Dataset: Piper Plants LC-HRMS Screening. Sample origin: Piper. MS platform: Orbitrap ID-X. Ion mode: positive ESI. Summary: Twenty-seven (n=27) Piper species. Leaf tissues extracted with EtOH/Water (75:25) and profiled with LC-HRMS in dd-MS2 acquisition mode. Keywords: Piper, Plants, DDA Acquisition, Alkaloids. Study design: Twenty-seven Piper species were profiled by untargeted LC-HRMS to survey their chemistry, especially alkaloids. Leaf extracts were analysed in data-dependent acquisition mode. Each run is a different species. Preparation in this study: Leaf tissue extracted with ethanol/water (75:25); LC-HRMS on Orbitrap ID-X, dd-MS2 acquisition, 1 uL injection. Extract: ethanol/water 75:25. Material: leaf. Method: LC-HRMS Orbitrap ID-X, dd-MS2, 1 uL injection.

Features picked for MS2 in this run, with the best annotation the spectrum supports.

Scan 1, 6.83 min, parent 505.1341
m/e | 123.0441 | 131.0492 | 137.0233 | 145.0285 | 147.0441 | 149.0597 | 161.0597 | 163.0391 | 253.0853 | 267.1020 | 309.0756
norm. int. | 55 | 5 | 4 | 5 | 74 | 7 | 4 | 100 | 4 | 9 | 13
ann | C7H7O2+ | C9H7O+ | C7H5O3+ | C9H5O2+ | C9H7O2+ | C9H9O2+ | C10H9O2+ | C9H7O3+ | C16H13O3+ | C17H15O3+ | C18H13O5+
Assignment: Ion C24H25O12+, likely [M+H]+ of C24H24O12; structure open. Confidence 0.88.

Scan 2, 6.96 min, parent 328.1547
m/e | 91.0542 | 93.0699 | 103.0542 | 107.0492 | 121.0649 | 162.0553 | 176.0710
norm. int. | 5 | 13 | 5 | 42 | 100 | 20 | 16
ann | C7H7+ | C7H9+ | C8H7+ | C7H7O+ | C8H9O+ | C9H8NO2+ | C10H10NO2+
Assignment: The ion is C19H22NO4+. Confidence 1.00.

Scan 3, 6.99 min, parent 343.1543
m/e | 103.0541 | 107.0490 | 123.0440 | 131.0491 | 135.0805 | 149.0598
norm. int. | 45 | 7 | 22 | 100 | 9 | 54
ann | C8H7+ | C7H7O+ | C7H7O2+ | C9H7O+ | C9H11O+ | C9H9O2+
Assignment: The ion is C20H23O5+. Confidence 0.99.

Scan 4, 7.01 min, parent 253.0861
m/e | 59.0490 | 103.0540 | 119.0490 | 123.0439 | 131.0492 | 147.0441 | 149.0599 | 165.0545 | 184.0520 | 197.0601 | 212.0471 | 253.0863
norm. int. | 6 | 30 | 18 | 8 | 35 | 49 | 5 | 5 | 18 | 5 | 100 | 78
ann | - | C8H7+ | C8H7O+ | C7H7O2+ | C9H7O+ | C9H7O2+ | C9H9O2+ | C9H9O3+ | C12H8O2+• | C13H9O2+ | C13H8O3+• | C16H13O3+ (precursor)
Assignment: The ion is C16H13O3+. Confidence 1.00.

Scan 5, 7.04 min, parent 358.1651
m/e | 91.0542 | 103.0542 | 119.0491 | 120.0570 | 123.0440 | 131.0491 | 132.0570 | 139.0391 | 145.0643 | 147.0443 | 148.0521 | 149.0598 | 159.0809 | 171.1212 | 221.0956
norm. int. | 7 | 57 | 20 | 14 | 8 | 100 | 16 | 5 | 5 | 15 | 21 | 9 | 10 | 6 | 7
ann | C7H7+ | C8H7+ | C8H7O+ | C8H8O+• | C7H7O2+ | C9H7O+ | C9H8O+• | C7H7O3+ | C10H9O+ | C9H7O2+ | C9H8O2+• | C9H9O2+ | C11H11O+ | - | C16H13O+
Assignment: The ion is C20H24NO5+. Confidence 0.99.

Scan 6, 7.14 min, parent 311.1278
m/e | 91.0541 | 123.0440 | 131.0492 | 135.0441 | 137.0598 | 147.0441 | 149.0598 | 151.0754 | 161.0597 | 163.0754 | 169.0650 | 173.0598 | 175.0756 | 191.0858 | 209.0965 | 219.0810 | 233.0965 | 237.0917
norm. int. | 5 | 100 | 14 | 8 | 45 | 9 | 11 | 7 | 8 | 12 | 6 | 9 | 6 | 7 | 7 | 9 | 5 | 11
ann | C7H7+ | C7H7O2+ | C9H7O+ | C8H7O2+ | C8H9O2+ | C9H7O2+ | C9H9O2+ | C9H11O2+ | C10H9O2+ | C10H11O2+ | C12H9O+ | C11H9O2+ | C11H11O2+ | C15H11+ | C15H13O+ | C16H11O+ | C17H13O+ | C16H13O2+
Assignment: The ion is C19H19O4+. Confidence 1.00.

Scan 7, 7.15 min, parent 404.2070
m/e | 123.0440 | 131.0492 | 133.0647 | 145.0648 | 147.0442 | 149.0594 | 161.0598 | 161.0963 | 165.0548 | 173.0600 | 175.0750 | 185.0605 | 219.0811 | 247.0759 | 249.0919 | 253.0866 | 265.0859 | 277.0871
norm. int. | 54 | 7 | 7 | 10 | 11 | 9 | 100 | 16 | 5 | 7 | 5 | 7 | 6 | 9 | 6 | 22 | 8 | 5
ann | C7H7O2+ | C9H7O+ | C9H9O+ | C10H9O+ | C9H7O2+ | C9H9O2+ | C10H9O2+ | C11H13O+ | C9H9O3+ | C11H9O2+ | C11H11O2+ | C12H9O2+ | C16H11O+ | - | - | - | - | -
Assignment: Ion C22H30NO6+, likely [M+NH4]+ of C22H26O6; structure open. Confidence 0.92.

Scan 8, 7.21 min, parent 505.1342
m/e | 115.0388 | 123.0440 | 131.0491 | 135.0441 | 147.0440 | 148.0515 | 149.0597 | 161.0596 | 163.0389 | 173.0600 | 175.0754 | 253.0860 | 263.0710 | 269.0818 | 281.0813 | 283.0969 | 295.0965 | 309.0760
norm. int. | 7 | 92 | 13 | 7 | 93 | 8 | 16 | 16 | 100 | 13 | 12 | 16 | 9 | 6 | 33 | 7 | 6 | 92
ann | C5H7O3+ | C7H7O2+ | C9H7O+ | C8H7O2+ | C9H7O2+ | - | C9H9O2+ | C10H9O2+ | C9H7O3+ | C11H9O2+ | C11H11O2+ | C16H13O3+ | - | - | C17H13O4+ | C17H15O4+ | C18H15O4+ | C18H13O5+
Assignment: Ion C24H25O12+, likely [M+H]+ of C24H24O12; structure open. Confidence 0.86.

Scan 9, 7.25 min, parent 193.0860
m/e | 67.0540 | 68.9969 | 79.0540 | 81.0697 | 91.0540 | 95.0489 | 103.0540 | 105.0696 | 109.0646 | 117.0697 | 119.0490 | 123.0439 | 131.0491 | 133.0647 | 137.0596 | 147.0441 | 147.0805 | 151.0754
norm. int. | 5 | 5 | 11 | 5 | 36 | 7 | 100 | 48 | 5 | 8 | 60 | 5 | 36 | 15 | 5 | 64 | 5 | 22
ann | C5H7+ | C3HO2+ | C6H7+ | C6H9+ | C7H7+ | C6H7O+ | C8H7+ | C8H9+ | C7H9O+ | C9H9+ | C8H7O+ | C7H7O2+ | C9H7O+ | C9H9O+ | C8H9O2+ | C9H7O2+ | C10H11O+ | C9H11O2+
Assignment: The ion is C11H13O3+. Confidence 0.99.

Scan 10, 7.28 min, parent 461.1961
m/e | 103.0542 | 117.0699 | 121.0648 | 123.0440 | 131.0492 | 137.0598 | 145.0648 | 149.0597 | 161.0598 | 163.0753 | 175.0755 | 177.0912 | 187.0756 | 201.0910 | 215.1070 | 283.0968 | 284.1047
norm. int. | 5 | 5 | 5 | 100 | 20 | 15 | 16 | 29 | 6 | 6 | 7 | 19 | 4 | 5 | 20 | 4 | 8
ann | C8H7+ | C9H9+ | C8H9O+ | C7H7O2+ | C9H7O+ | C8H9O2+ | C10H9O+ | C9H9O2+ | C10H9O2+ | C10H11O2+ | C11H11O2+ | C11H13O2+ | C12H11O2+ | C13H13O2+ | C14H15O2+ | C17H15O4+ | -
Assignment: Precursor ion composition C28H29O6+; no structure assigned.

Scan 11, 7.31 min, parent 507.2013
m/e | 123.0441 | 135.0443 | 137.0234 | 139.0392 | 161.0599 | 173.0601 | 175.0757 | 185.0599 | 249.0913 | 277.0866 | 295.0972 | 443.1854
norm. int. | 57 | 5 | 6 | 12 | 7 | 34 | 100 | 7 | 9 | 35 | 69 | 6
ann | C7H7O2+ | C8H7O2+ | C7H5O3+ | C7H7O3+ | C10H9O2+ | C11H9O2+ | C11H11O2+ | C12H9O2+ | C17H13O2+ | C18H13O3+ | C18H15O4+ | C28H27O5+
Assignment: The ion is C29H31O8+. Confidence 0.91.

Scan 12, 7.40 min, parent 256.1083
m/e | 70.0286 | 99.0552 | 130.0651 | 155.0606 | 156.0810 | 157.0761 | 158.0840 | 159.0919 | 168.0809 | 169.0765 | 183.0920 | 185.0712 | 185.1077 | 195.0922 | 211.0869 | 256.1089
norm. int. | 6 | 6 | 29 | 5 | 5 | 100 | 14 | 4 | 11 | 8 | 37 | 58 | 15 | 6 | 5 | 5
ann | C3H4NO+ | C4H7N2O+ | C9H8N+ | C10H7N2+ | C11H10N+ | C10H9N2+ | C10H10N2+• | C10H11N2+ | C12H10N+ | C11H9N2+ | C12H11N2+ | C11H9N2O+ | C12H13N2+ | C13H11N2+ | C13H11N2O+ | C14H14N3O2+ (precursor)
Assignment: The ion is C14H14N3O2+. Confidence 1.00.

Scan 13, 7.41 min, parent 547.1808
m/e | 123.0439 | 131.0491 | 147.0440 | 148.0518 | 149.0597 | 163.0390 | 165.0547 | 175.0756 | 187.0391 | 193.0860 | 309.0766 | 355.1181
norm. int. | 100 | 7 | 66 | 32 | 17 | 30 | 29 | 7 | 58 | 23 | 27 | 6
ann | C7H7O2+ | C9H7O+ | C9H7O2+ | C9H8O2+• | C9H9O2+ | C9H7O3+ | C9H9O3+ | C11H11O2+ | C11H7O3+ | C11H13O3+ | - | C20H19O6+
Assignment: The ion is C27H31O12+. Confidence 0.93.

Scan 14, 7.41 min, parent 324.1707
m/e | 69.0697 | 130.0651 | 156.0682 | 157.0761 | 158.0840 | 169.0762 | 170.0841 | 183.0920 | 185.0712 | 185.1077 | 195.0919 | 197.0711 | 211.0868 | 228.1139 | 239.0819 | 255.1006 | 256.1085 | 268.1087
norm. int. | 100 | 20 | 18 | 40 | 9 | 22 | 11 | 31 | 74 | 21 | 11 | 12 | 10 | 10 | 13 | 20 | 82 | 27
ann | C5H9+ | C9H8N+ | C10H8N2+• | C10H9N2+ | - | C11H9N2+ | C11H10N2+• | C12H11N2+ | C11H9N2O+ | C12H13N2+ | C13H11N2+ | C12H9N2O+ | C13H11N2O+ | - | C14H11N2O2+ | C14H13N3O2+• | C14H14N3O2+ | C15H14N3O2+
Assignment: neoechinulin A, C19H21N3O2, [M+H]+, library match (level 2). SMILES C=CC(C)(C)c1[nH]c2ccccc2c1C=C1NC(=O)C(C)NC1=O The isomer C=CC(C)(C)c1[nH]c2ccccc2c1Cc1[nH]c(=O)c(C)nc1O fits about as well. Compound class: Carboxylic acids and derivatives.

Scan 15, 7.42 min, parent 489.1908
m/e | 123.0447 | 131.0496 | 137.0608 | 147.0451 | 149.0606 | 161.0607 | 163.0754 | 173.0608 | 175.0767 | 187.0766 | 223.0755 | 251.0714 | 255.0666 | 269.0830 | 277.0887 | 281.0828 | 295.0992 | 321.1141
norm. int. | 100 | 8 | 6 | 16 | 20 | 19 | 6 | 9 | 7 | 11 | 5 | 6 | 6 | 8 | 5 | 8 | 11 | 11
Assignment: Unknown.

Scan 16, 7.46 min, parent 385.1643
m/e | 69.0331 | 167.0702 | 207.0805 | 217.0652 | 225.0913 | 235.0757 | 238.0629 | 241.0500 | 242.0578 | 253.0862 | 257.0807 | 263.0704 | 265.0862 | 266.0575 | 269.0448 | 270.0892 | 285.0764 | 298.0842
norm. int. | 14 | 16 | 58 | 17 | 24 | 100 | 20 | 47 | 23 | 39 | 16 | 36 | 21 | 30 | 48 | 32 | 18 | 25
ann | C4H5O+ | C9H11O3+ | C15H11O+ | - | C15H13O2+ | C16H11O2+ | C15H10O3+• | C14H9O4+ | C14H10O4+• | C16H13O3+ | C15H13O4+ | - | C17H13O3+ | C16H10O4+• | C15H9O5+ | C16H14O4+• | C16H13O5+ | C17H14O5+•
Assignment: The ion is C22H25O6+. Confidence 1.00.

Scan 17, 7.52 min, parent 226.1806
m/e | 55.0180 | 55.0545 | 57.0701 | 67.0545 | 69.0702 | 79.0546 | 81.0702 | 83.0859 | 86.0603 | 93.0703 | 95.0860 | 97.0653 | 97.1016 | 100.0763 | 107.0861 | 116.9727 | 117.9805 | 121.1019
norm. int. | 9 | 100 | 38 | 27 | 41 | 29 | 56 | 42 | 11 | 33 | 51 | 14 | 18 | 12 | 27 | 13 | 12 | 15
ann | C3H3O+ | C4H7+ | C4H9+ | C5H7+ | C5H9+ | C6H7+ | C6H9+ | C6H11+ | C4H8NO+ | C7H9+ | C7H11+ | C6H9O+ | C7H13+ | C5H10NO+ | C8H11+ | - | - | C9H13+
Assignment: The ion is C13H24NO2+. Confidence 1.00.

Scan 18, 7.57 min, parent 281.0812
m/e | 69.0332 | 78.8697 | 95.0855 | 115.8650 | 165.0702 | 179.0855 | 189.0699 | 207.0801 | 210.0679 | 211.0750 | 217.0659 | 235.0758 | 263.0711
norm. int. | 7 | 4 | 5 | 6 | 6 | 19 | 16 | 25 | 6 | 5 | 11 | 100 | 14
ann | C4H5O+ | - | - | - | C13H9+ | C14H11+ | C15H9+ | C15H11O+ | - | C14H11O2+ | - | C16H11O2+ | -
Assignment: The ion is C17H13O4+. Confidence 1.00.

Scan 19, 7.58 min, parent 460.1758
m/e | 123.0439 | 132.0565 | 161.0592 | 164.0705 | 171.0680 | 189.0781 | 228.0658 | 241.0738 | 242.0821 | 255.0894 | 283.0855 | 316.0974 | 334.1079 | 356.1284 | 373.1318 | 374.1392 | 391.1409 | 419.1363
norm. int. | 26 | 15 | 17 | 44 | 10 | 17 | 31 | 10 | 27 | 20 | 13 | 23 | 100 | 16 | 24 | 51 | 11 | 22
ann | C7H7O2+ | C9H8O+• | C10H9O2+ | C9H10NO2+ | - | C11H11NO2+• | C13H10NO3+ | - | - | C15H13NO3+• | - | C20H14NO3+ | C20H16NO4+ | C23H18NO3+ | - | C23H20NO4+ | C23H21NO5+• | C24H21NO6+•
Assignment: The ion is C27H26NO6+. Confidence 0.98.

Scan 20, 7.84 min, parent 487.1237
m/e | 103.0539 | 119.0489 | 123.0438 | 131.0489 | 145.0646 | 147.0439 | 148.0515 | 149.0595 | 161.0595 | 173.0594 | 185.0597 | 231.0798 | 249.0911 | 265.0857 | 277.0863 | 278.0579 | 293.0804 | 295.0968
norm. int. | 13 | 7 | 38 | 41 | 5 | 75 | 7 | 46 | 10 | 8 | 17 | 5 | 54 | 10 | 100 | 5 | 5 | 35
ann | C8H7+ | C8H7O+ | C7H7O2+ | C9H7O+ | C10H9O+ | C9H7O2+ | - | C9H9O2+ | C10H9O2+ | C11H9O2+ | C12H9O2+ | C17H11O+ | C17H13O2+ | C17H13O3+ | C18H13O3+ | - | C18H13O4+ | C18H15O4+
Assignment: Ion formula probably C24H23O11+. Confidence 0.88.

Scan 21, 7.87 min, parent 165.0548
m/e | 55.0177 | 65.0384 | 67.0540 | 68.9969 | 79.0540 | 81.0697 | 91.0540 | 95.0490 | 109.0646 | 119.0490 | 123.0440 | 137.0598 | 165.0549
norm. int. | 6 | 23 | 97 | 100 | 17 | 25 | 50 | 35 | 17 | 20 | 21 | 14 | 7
ann | C3H3O+ | C5H5+ | C5H7+ | C3HO2+ | C6H7+ | C6H9+ | C7H7+ | C6H7O+ | C7H9O+ | - | - | C8H9O2+ | C9H9O3+ (precursor)
Assignment: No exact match. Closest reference: 7-Hydroxy-4-benzopyrone, O=c1ccoc2cc(O)ccc12 ([M+H]+ 163.0390), shifted by +2.0157 (+H2). Formula C9H8O3, [M+H]+. The formula is firmer than the structure.

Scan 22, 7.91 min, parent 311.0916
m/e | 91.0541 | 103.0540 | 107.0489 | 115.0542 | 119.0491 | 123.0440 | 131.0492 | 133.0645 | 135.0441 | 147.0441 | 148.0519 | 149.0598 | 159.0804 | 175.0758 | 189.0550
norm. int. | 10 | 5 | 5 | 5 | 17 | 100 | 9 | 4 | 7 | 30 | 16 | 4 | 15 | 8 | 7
ann | C7H7+ | C8H7+ | C7H7O+ | C9H7+ | C8H7O+ | C7H7O2+ | C9H7O+ | C9H9O+ | C8H7O2+ | C9H7O2+ | C9H8O2+• | C9H9O2+ | C11H11O+ | C11H11O2+ | C11H9O3+
Assignment: The ion is C18H15O5+. Confidence 0.99.

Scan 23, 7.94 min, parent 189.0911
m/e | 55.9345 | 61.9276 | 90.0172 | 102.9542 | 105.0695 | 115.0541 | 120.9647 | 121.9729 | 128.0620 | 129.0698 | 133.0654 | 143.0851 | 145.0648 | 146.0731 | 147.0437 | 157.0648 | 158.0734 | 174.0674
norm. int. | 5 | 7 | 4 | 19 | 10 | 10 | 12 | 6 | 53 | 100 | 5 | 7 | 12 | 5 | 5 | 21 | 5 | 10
ann | - | - | - | - | C8H9+ | C9H7+ | - | - | C10H8+• | C10H9+ | C9H9O+ | C11H11+ | C10H9O+ | - | C9H7O2+ | C11H9O+ | - | -
Assignment: The ion is C12H13O2+. Confidence 1.00.

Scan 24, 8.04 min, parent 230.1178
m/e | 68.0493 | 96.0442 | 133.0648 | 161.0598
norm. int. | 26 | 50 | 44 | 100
ann | C4H6N+ | C5H6NO+ | C9H9O+ | C10H9O2+
Assignment: Ion C14H16NO2+, likely [M+H]+ of C14H15NO2; structure open. Class: Cinnamic acids and derivatives. Confidence 0.98.
Chance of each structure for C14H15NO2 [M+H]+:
COc1ccc(C=CC(=O)N2CC=CC2)cc1 (in silico): 0.10
none of these: 0.90

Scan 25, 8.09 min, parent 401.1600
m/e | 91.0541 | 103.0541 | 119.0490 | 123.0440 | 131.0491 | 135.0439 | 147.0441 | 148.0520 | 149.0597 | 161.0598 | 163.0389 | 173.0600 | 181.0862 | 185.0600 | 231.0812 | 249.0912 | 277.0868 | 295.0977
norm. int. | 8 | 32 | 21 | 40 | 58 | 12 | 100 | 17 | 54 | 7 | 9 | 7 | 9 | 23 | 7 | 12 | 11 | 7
ann | C7H7+ | C8H7+ | C8H7O+ | C7H7O2+ | C9H7O+ | C8H7O2+ | C9H7O2+ | C9H8O2+• | C9H9O2+ | C10H9O2+ | C9H7O3+ | C11H9O2+ | C10H13O3+ | C12H9O2+ | - | C17H13O2+ | - | -
Assignment: Ion C22H25O7+, likely [M+H]+ of C22H24O7; structure open. Confidence 0.88.

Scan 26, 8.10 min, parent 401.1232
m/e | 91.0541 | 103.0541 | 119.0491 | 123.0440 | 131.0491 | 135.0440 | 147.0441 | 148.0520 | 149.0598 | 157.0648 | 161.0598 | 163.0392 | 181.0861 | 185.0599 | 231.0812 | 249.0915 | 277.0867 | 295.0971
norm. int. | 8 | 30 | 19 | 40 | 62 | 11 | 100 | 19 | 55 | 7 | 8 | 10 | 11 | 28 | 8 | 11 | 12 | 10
ann | C7H7+ | C8H7+ | C8H7O+ | C7H7O2+ | C9H7O+ | C8H7O2+ | C9H7O2+ | C9H8O2+• | C9H9O2+ | C11H9O+ | C10H9O2+ | C9H7O3+ | C10H13O3+ | C12H9O2+ | C17H11O+ | C17H13O2+ | - | C18H15O4+
Assignment: Ion C21H21O8+, likely [M+H]+ of C21H20O8; structure open. Confidence 0.89.

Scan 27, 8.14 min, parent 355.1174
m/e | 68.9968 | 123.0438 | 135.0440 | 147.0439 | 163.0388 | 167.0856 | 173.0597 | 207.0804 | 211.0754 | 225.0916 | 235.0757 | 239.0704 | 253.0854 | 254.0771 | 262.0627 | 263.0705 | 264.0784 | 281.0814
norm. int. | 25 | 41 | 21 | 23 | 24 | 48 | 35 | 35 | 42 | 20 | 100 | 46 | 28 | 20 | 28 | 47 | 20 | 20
ann | C3HO2+ | C7H7O2+ | C8H7O2+ | C9H7O2+ | C9H7O3+ | C13H11+ | C11H9O2+ | C15H11O+ | C14H11O2+ | C15H13O2+ | C16H11O2+ | C15H11O3+ | C16H13O3+ | - | C17H10O3+• | C17H11O3+ | C17H12O3+• | C17H13O4+
Assignment: Ion C20H19O6+, likely [M+H]+ of C20H18O6; structure open. Confidence 0.95.

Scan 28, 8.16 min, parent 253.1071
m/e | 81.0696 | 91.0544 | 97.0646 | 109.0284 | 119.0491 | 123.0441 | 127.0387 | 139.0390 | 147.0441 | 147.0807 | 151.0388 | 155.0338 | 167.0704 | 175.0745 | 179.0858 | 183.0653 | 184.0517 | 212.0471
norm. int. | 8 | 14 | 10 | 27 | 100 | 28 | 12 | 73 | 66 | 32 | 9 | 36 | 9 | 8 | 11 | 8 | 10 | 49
ann | C6H9+ | C7H7+ | C6H9O+ | C6H5O2+ | C8H7O+ | C7H7O2+ | C6H7O3+ | C7H7O3+ | C9H7O2+ | C10H11O+ | C8H7O3+ | C7H7O4+ | C9H11O3+ | C11H11O2+ | - | C9H11O4+ | C12H8O2+• | -
Assignment: The ion is C13H17O5+. Confidence 1.00.

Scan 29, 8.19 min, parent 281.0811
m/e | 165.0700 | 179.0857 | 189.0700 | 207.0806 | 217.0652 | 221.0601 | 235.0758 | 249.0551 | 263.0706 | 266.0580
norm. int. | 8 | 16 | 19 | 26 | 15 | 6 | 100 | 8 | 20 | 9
ann | - | C14H11+ | C15H9+ | C15H11O+ | C16H9O+ | C15H9O2+ | C16H11O2+ | - | C17H11O3+ | -
Assignment: Level 3: related to the [M+H]+ ion of Fluostatin C, CC12OC1C(O)c1c(cc(O)c3c1C(=O)c1cccc(O)c1-3)C2=O, with -CO2 (-43.9898 Da). Ion C17H13O4+, neutral C17H12O4. The scaffold is a hypothesis. May be an in-source fragment of 27.
